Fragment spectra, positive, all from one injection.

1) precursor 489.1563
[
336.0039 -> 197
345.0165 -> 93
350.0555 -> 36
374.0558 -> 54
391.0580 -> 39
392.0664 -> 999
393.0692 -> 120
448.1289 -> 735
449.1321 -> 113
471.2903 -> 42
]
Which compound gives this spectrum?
Unassigned. It comes off at 4.4 min.

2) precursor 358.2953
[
62.0603 -> 999 "C2H8NO+"
81.0699 -> 194 "C6H9+"
95.0855 -> 179 "C7H11+"
109.1012 -> 189 "C8H13+"
162.1276 -> 182 "C11H16N+"
272.0806 -> 711
290.0909 -> 190
295.0964 -> 246
322.2739 -> 806 "C20H36NO2+ (2 H2O lost)"
340.2842 -> 227 "C20H38NO3+ (H2O lost)"
]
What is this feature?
The ion is C20H40NO4+. It comes off at 5.1 min.

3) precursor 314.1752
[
81.0700 -> 178 "C6H9+"
107.0856 -> 185 "C8H11+"
126.0551 -> 270 "C6H8NO2+"
138.0551 -> 241 "C7H8NO2+"
147.1170 -> 204 "C11H15+"
163.1482 -> 549 "C12H19+"
170.0449 -> 895
286.1804 -> 999 "C18H24NO2+ (CO lost)"
296.1646 -> 295 "C19H22NO2+ (H2O lost)"
314.1760 -> 643 "precursor"
]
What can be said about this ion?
The ion is C19H24NO3+. It comes off at 4.9 min.

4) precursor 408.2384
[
56.0498 -> 54 "C3H6N+"
74.0601 -> 293 "C3H8NO+"
102.0550 -> 189 "C4H8NO2+"
120.0655 -> 999 "C4H10NO3+"
243.1380 -> 172 "C16H19O2+"
261.1486 -> 131 "C16H21O3+"
271.1693 -> 63 "C18H23O2+"
289.1798 -> 485 "C18H25O3+"
290.1830 -> 63
408.2371 -> 93 "precursor"
]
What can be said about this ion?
Ion C22H34NO6+, likely [M+H]+ of C22H33NO6; structure open. It comes off at 5.1 min.

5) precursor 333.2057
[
123.0440 -> 265 "C7H7O2+"
133.1012 -> 332 "C10H13+"
173.1325 -> 350 "C13H17+"
175.1481 -> 999 "C13H19+"
270.0423 -> 411
288.0529 -> 378
293.0583 -> 629
297.1846 -> 269 "C20H25O2+ (2 H2O lost)"
315.1951 -> 962 "C20H27O3+ (H2O lost)"
333.2057 -> 341 "precursor"
]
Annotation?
Ion C20H29O4+, likely [M+H]+ of C20H28O4; structure open. It comes off at 5.3 min.
Candidates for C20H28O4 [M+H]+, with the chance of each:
- Marrubiin, CC1CC2OC(=O)C3(C)CCCC(C)(C23)C1(O)CCc1ccoc1 0.23
- CC1=CCCC2C1(C)C(O)CC(C)C21CC(c2ccoc2)OC1O 0.03
- other 0.74

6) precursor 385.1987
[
137.0576 -> 18
163.0366 -> 43 "C7H8NaO3+"
168.1019 -> 93
169.1055 -> 20
179.0315 -> 12
229.1565 -> 17
245.1513 -> 539 "C14H22NaO2+"
246.1548 -> 52
385.1985 -> 999 "precursor"
]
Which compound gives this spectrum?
The ion is C21H30NaO5+. It comes off at 4.8 min.
Candidates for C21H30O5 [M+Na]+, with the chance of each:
- Talarolutin A, CC1CC(=O)C2=C(O1)OC1(C)CCC3C(C)(C)C(O)CC(=O)C3(C)C1C2 0.06
- CC1CC(=O)C2=C(O1)OC1(C)CCC3(O)C(C)(C)CCC(=O)C3(C)C1C2 0.04
- other 0.90

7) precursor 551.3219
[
85.0648 -> 691 "C5H9O+"
113.0597 -> 588 "C6H9O2+"
269.1900 -> 566 "C19H25O+"
281.2263 -> 742 "C21H29+"
297.2210 -> 789 "C21H29O+"
299.2367 -> 944 "C21H31O+"
393.2786 -> 445 "C27H37O2+"
411.2892 -> 763 "C27H39O3+"
533.3111 -> 999 "C30H45O8+ (H2O lost)"
551.3201 -> 949 "precursor"
]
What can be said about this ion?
The ion is C30H47O9+. It comes off at 5.0 min.

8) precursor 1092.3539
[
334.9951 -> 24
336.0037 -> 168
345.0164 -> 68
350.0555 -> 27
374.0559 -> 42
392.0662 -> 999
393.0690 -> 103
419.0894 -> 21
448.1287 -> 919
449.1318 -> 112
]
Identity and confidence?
No annotation. It comes off at 5.0 min.

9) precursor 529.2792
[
85.0648 -> 125 "C5H9O+"
113.0597 -> 100 "C6H9O2+"
265.1588 -> 179 "C19H21O+"
295.2055 -> 133 "C21H27O+"
407.2580 -> 651 "C27H35O3+"
408.2615 -> 97
471.2373 -> 185 "C27H35O7+ (C3H6O lost)"
487.3033 -> 126
511.2680 -> 123 "C30H39O7+ (H2O lost)"
529.2776 -> 999 "precursor"
]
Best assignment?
The ion is C30H41O8+. It comes off at 5.0 min.

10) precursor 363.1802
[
123.0440 -> 999 "C7H7O2+"
145.1011 -> 276 "C11H13+"
161.0961 -> 309 "C11H13O+"
163.1116 -> 277 "C11H15O+"
257.1535 -> 409 "C17H21O2+"
267.1379 -> 405 "C18H19O2+ (C2H8O4 lost)"
285.1485 -> 576 "C18H21O3+ (C2H6O3 lost)"
303.1588 -> 458 "C18H23O4+ (C2H4O2 lost)"
327.1949 -> 329
345.2058 -> 383
]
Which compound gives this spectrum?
Ion C20H27O6+, likely [M+H]+ of C20H26O6; structure open. It comes off at 5.0 min.

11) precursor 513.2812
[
198.1126 -> 132
199.1162 -> 17
369.2038 -> 15 "C21H30NaO4+"
387.2141 -> 208 "C21H32NaO5+"
388.2179 -> 27
455.2399 -> 66 "C25H36NaO6+ (C3H6O lost)"
456.2430 -> 10
481.2562 -> 38 "C27H38NaO6+ (CH4O lost)"
495.2729 -> 10 "C28H40NaO6+ (H2O lost)"
513.2823 -> 999 "precursor"
]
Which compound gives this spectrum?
Ion C28H42NaO7+, likely [M+Na]+ of C28H42O7; structure open. It comes off at 4.9 min.

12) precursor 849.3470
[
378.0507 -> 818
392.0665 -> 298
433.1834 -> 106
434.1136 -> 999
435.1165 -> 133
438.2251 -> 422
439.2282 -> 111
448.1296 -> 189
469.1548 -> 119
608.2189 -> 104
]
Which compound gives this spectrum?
Not annotated. It comes off at 5.0 min.

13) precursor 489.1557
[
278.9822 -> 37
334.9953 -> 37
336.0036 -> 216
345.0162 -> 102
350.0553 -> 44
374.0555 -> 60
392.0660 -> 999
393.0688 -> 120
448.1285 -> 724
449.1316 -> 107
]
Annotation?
Unknown. It comes off at 5.2 min.

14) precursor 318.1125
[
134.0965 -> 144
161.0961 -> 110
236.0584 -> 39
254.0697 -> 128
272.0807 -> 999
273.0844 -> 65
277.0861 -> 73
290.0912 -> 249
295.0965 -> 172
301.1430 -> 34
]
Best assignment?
No annotation. It comes off at 4.4 min.

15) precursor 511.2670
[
198.1126 -> 74
345.1671 -> 312 "C18H26NaO5+"
346.1706 -> 34
385.1989 -> 69 "C21H30NaO5+"
403.2091 -> 38 "C21H32NaO6+"
453.2247 -> 846 "C25H34NaO6+ (C3H6O lost)"
454.2283 -> 123
511.2665 -> 999 "precursor"
]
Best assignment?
Ion C28H40NaO7+, likely [M+Na]+ of C28H40O7; structure open. It comes off at 5.2 min.

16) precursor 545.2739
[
85.0648 -> 307 "C5H9O+"
113.0597 -> 173 "C6H9O2+"
123.0805 -> 246 "C8H11O+"
281.1537 -> 224 "C19H21O2+"
309.1847 -> 238 "C21H25O2+"
311.2005 -> 309 "C21H27O2+"
335.2004 -> 284 "C23H27O2+"
405.2423 -> 583 "C27H33O3+"
423.2529 -> 999 "C27H35O4+"
545.2725 -> 834 "precursor"
]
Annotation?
The ion is C30H41O9+. It comes off at 4.6 min.

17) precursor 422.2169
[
56.0498 -> 62 "C3H6N+"
74.0601 -> 283 "C3H8NO+"
102.0550 -> 205 "C4H8NO2+"
120.0655 -> 999 "C4H10NO3+"
243.1380 -> 160 "C16H19O2+"
261.1485 -> 218 "C16H21O3+"
303.1588 -> 65 "C18H23O4+"
368.1852 -> 70 "C22H26NO4+ (3 H2O lost)"
386.1961 -> 120 "C22H28NO5+ (2 H2O lost)"
404.2067 -> 132 "C22H30NO6+ (H2O lost)"
]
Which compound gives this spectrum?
Ion C22H32NO7+, likely [M+H]+ of C22H31NO7; structure open. It comes off at 5.0 min.

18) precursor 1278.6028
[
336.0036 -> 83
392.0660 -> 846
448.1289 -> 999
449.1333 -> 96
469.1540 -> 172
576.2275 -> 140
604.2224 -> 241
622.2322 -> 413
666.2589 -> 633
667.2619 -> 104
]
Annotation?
Unknown. It comes off at 5.1 min.

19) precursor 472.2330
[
121.0649 -> 307 "C8H9O+"
159.1169 -> 866 "C12H15+"
162.0550 -> 353 "C9H8NO2+"
164.0706 -> 526 "C9H10NO2+"
190.0863 -> 742 "C11H12NO2+"
208.0970 -> 574 "C11H14NO3+"
280.1697 -> 207 "C19H22NO+"
340.1907 -> 728 "C21H26NO3+"
382.2013 -> 999 "C23H28NO4+ (C3H6O3 lost)"
410.1955 -> 237 "C24H28NO5+ (C2H6O2 lost)"
]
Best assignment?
The ion is C26H34NO7+. It comes off at 4.6 min.

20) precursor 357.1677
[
81.0699 -> 14
95.0855 -> 12
177.0523 -> 431 "C8H10NaO3+"
178.0557 -> 22
190.0631 -> 31
203.1044 -> 348 "C11H16NaO2+"
204.1078 -> 23
211.1450 -> 12
329.0741 -> 14
357.1672 -> 999 "precursor"
]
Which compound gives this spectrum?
Ion C19H26NaO5+, likely [M+Na]+ of C19H26O5; structure open. It comes off at 4.8 min.

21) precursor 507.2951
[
81.0699 -> 117 "C6H9+"
127.0754 -> 432 "C7H11O2+"
161.0960 -> 153 "C11H13O+"
189.0911 -> 401 "C12H13O2+"
191.1068 -> 216 "C12H15O2+"
217.1223 -> 146 "C14H17O2+"
219.1380 -> 237 "C14H19O2+"
247.1329 -> 999 "C15H19O3+"
345.2058 -> 844 "C21H29O4+"
363.2166 -> 142 "C21H31O5+"
]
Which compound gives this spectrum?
The ion is C28H43O8+. It comes off at 4.7 min.

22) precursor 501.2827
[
81.0700 -> 10 "C6H9+"
199.1330 -> 12 "C11H19O3+"
203.1063 -> 9 "C13H15O2+"
327.1959 -> 11 "C21H27O3+"
405.2412 -> 10
423.2527 -> 15 "C27H35O4+ (H7NaO3 lost)"
482.2540 -> 8
483.2708 -> 107 "C27H40NaO6+ (H2O lost)"
484.2734 -> 36
501.2818 -> 999 "precursor"
]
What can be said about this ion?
Ion C27H42NaO7+, likely [M+Na]+ of C27H42O7; structure open. It comes off at 5.0 min.
Candidates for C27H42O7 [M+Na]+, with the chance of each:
- CC(C)(O)CCC(O)C(C)(O)C1CCC2(O)C3=CC(=O)C4CC(=O)C(O)CC4(C)C3CCC12C 0.26
- CC1(C)CCC(C(C)(O)C2CCC3(O)C4=CC(=O)C5(O)CC(O)C(O)CC5(C)C4CCC23C)O1 0.06
- CC(C)(O)CCC(O)C(C)(O)C1CC=C2C3=C(CCC21C)C1(C)CC(O)C(O)CC1(O)C(=O)C3 0.05
- other 0.63

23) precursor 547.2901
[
85.0648 -> 863 "C5H9O+"
113.0597 -> 691 "C6H9O2+"
123.0805 -> 416 "C8H11O+"
283.1696 -> 379 "C19H23O2+"
295.2051 -> 374 "C21H27O+"
407.2579 -> 800 "C27H35O3+"
425.2685 -> 874 "C27H37O4+"
471.2375 -> 797 "C27H35O7+ (C3H8O2 lost)"
529.2800 -> 999 "C30H41O8+ (H2O lost)"
547.2927 -> 480 "precursor"
]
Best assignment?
The ion is C30H43O9+. It comes off at 5.0 min.

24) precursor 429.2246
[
205.0471 -> 92 "C9H10NaO4+"
214.1074 -> 70
247.1669 -> 503 "C14H24NaO2+"
271.1673 -> 91 "C16H24NaO2+"
287.2005 -> 68 "C19H27O2+"
289.1774 -> 71 "C16H26NaO3+"
411.2142 -> 102 "C23H32NaO5+ (H2O lost)"
411.2891 -> 131
412.2865 -> 70
429.2248 -> 999 "precursor"
]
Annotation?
Ion C23H34NaO6+, likely [M+Na]+ of C23H34O6; structure open. It comes off at 5.0 min.

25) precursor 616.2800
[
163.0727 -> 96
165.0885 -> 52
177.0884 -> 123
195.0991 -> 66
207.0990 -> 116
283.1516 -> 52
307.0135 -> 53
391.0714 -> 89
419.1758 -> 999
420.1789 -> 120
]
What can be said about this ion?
No annotation. It comes off at 4.8 min.

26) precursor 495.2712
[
131.0472 -> 7
317.1360 -> 22 "C16H22NaO5+"
329.1730 -> 9 "C18H26NaO4+"
387.2140 -> 205 "C21H32NaO5+"
388.2180 -> 26
425.1939 -> 12 "C23H30NaO6+ (C5H10 lost)"
437.2282 -> 12
452.2060 -> 8
454.2177 -> 9
495.2717 -> 999 "precursor"
]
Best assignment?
Ion C28H40NaO6+, likely [M+Na]+ of C28H40O6; structure open. It comes off at 5.2 min.

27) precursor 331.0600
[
152.0341 -> 18
163.1481 -> 12
188.0554 -> 36
302.0569 -> 11
303.0651 -> 450 "C19H11O4+ (CO lost)"
304.0685 -> 59
331.0599 -> 999 "precursor"
]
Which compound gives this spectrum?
The ion is C20H11O5+. Possibly formed in the source. It comes off at 5.0 min.

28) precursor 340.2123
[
71.0857 -> 112 "C5H11+"
99.0805 -> 71 "C6H11O+"
125.0962 -> 60 "C8H13O+"
153.0911 -> 128 "C9H13O2+"
154.0500 -> 80 "C7H8NO3+"
181.0860 -> 54 "C10H13O3+"
198.1127 -> 425 "C10H16NO3+"
224.1283 -> 385 "C12H18NO3+"
226.1075 -> 158 "C11H16NO4+"
340.2120 -> 999 "precursor"
]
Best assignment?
Ion C18H30NO5+, likely [M+H]+ of C18H29NO5; structure open. It comes off at 4.7 min.

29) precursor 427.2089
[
85.0648 -> 35 "C5H9O+"
95.0855 -> 24
145.1011 -> 25
227.1407 -> 45 "C14H20NaO+"
267.1745 -> 35 "C19H23O+"
287.1617 -> 720 "C16H24NaO3+"
288.1650 -> 81
391.2626 -> 26
409.2731 -> 92
427.2090 -> 999 "precursor"
]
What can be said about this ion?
Ion C23H32NaO6+, likely [M+Na]+ of C23H32O6; structure open. It comes off at 5.1 min.

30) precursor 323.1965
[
138.0914 -> 124 "C8H12NO+"
150.0914 -> 64 "C9H12NO+"
156.1019 -> 704 "C8H14NO2+"
157.1054 -> 32
168.1018 -> 90 "C9H14NO2+"
287.1754 -> 353 "C17H23N2O2+ (2 H2O lost)"
288.1791 -> 36
305.1858 -> 252 "C17H25N2O3+ (H2O lost)"
306.1901 -> 28
323.1963 -> 999 "precursor"
]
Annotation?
Best ion formula, uncertain: C17H27N2O4+. It comes off at 5.0 min.

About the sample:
Organism: Alternaria
MS platform: Q Exactive
Time: 3 weeks
Extract: ethyl acetate
Method: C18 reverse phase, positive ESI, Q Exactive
Material: fungal culture extract
Study: Chemical and Genetic Fungal Diversity
Tags: LCMS, ALTERNARIA
MassIVE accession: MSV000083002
